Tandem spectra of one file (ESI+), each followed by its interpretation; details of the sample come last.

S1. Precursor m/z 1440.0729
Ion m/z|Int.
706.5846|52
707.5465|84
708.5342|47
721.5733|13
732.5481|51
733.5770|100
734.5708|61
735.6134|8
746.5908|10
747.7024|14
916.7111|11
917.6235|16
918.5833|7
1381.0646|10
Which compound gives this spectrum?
No annotation. RT 51.6 min.

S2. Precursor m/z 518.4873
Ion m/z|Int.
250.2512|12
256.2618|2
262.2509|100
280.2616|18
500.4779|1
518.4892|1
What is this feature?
Composition C34H64NO2+; not identified further. Likely class: Sphingolipids. RT 52.3 min.

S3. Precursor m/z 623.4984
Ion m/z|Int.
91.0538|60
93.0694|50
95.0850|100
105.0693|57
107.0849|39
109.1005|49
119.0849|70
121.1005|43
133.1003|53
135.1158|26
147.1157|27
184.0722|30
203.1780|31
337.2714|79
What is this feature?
Ion C41H67O4+, likely [M+H-H2O]+ of C41H68O5; structure open. RT 50.7 min.

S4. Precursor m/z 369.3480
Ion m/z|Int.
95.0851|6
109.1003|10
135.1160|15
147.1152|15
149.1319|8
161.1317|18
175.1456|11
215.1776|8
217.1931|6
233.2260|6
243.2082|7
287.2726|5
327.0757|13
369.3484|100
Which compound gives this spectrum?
Composition C27H45+; not identified further. RT 55.1 min.

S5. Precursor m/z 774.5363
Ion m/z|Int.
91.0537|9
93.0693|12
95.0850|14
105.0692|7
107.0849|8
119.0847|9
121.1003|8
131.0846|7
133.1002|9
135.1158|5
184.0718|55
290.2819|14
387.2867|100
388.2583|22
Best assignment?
Composition C45H77NO7P+; not identified further. RT 53.4 min.

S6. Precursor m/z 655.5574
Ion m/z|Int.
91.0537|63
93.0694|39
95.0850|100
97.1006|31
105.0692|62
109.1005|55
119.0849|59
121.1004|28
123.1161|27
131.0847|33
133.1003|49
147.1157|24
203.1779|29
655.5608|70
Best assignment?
Ion C43H75O4+, likely [M+H-H2O]+ of C43H76O5; structure open. RT 51.4 min.

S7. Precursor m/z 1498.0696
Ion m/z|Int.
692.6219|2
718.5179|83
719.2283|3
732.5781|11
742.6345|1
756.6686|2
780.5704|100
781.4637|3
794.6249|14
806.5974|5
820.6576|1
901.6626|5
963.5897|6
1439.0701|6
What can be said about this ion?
Unassigned. RT 49.4 min.

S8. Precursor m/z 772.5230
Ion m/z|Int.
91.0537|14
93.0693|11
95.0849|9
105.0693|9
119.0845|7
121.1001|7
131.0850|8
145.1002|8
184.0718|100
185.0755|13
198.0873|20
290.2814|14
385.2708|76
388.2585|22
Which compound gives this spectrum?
Composition C45H75NO7P+; not identified further. RT 51.9 min.

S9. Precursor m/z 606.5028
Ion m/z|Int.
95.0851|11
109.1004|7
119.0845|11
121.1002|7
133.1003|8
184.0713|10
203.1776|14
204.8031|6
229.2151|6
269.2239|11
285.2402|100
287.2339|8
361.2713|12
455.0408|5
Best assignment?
Ion C37H68NO5+, likely [M+NH4]+ of C37H64O5; structure open. RT 55.4 min.

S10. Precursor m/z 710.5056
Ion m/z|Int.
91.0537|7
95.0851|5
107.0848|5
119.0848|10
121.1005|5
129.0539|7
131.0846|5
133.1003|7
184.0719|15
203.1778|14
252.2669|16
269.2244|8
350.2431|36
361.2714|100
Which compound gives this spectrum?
Composition C40H73NO7P+; not identified further. RT 53.2 min.

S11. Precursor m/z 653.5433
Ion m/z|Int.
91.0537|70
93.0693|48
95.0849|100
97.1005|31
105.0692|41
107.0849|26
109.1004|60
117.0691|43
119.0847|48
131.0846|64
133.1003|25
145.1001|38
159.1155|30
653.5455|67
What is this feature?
Composition C43H73O4+; not identified further. RT 49.6 min.

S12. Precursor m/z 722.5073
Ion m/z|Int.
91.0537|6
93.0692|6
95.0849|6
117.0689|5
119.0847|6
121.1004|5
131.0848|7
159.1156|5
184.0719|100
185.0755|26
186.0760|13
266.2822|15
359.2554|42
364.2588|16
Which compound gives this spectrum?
Composition C41H73NO7P+; not identified further. Likely class: Glycerophospholipids. RT 52.9 min.

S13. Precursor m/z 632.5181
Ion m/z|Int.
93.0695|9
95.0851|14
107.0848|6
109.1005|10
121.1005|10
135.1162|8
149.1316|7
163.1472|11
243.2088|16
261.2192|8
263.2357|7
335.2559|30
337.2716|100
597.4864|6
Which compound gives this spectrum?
Lipid: DG 18:2_18:3 (C39H66O5, [M+NH4]+). RT 55.4 min.

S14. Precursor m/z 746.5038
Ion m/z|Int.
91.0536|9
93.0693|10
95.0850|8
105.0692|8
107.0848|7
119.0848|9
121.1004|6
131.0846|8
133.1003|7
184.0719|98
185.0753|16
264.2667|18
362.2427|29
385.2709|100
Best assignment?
Formula only (level 4): ion C43H73NO7P+; adduct uncertain. RT 50.9 min.

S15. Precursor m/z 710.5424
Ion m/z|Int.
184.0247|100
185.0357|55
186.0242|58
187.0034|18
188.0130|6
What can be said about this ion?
No confident match or formula. RT 50.2 min.

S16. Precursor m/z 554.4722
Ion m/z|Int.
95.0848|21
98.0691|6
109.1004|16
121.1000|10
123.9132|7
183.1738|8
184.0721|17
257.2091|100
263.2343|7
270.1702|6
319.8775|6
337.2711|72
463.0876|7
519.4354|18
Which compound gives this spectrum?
Head-group and chain ions give diacylglycerol: DG 12:0_18:2, C33H60O5, [M+NH4]+. RT 52.3 min.

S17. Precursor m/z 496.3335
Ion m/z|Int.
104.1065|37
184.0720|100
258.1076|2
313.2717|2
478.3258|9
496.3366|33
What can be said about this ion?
[M+H]+ of LPC 16:0, C24H50NO7P (rule-based lipid annotation). The spectrum gives chain length, not branching or attachment site. RT 50.4 min.

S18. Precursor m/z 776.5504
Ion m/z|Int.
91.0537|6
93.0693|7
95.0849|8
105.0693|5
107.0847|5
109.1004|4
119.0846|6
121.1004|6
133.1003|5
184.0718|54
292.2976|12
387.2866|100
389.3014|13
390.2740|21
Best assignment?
Composition C45H79NO7P+; not identified further. RT 55.6 min.

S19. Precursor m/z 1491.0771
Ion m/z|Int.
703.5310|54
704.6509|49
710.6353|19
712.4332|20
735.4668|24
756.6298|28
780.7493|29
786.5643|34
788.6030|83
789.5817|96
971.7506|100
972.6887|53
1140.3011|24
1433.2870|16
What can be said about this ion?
No annotation. RT 49.9 min.

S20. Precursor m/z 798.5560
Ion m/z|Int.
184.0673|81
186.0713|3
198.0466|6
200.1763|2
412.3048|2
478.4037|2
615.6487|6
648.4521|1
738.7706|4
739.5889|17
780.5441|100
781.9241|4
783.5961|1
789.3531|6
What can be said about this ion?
Unknown. RT 52.0 min.

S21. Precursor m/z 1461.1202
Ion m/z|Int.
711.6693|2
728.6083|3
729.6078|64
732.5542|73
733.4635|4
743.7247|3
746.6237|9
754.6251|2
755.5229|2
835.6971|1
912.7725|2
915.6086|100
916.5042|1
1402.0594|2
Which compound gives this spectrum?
No annotation. RT 51.1 min.

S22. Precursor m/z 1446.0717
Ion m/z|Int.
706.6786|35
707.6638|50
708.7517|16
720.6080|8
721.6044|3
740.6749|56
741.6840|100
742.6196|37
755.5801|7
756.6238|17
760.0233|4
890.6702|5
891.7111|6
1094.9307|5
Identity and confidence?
Unknown. RT 50.2 min.

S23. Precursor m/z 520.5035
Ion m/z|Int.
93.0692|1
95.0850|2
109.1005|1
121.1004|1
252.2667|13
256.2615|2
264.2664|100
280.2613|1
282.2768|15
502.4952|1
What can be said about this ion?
ceramide; Cer 18:1;O2/16:0; C34H67NO3; [M+H-H2O]+. Double-bond positions are not determined. RT 51.6 min.

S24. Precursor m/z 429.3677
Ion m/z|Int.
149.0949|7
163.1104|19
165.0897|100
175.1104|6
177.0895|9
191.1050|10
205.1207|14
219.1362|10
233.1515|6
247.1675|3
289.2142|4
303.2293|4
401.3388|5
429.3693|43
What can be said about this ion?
Composition C29H49O2+; not identified further. RT 55.3 min.

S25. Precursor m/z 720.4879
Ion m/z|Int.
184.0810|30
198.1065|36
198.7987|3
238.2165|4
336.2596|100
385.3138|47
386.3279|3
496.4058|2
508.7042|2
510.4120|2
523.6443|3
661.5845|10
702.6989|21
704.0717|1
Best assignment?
Unknown. RT 50.2 min.

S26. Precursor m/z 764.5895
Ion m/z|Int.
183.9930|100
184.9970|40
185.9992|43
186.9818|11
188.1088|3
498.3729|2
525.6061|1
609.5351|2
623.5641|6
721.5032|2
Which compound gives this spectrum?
No annotation. RT 54.8 min.

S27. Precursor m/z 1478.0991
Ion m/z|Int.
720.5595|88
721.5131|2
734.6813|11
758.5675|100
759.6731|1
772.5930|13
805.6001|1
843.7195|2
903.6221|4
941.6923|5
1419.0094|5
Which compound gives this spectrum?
Unassigned. RT 52.4 min.

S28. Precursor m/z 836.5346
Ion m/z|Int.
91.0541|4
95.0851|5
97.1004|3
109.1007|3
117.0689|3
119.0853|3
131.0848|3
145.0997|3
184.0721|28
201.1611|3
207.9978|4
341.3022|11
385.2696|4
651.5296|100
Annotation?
PS 40:6, C46H78NO10P, [M+H]+; phosphatidylserine by its class-specific fragments. RT 49.6 min.

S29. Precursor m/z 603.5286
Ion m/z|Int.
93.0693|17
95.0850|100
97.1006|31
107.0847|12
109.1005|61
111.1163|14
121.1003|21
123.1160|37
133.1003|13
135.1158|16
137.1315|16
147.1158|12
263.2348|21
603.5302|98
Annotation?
Ion C39H71O4+, likely [M+H-H2O]+ of C39H72O5; structure open. Likely class: Glycerolipids. RT 49.6 min.

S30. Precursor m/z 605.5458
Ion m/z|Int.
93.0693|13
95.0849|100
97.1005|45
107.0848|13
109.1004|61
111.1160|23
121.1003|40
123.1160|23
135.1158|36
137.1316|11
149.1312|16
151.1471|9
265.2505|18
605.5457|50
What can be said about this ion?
Composition C39H73O4+; not identified further. Likely class: Glycerolipids. RT 52.5 min.

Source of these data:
Source: Mus musculus
Material: lung
Strain: C57BL/6J
Method: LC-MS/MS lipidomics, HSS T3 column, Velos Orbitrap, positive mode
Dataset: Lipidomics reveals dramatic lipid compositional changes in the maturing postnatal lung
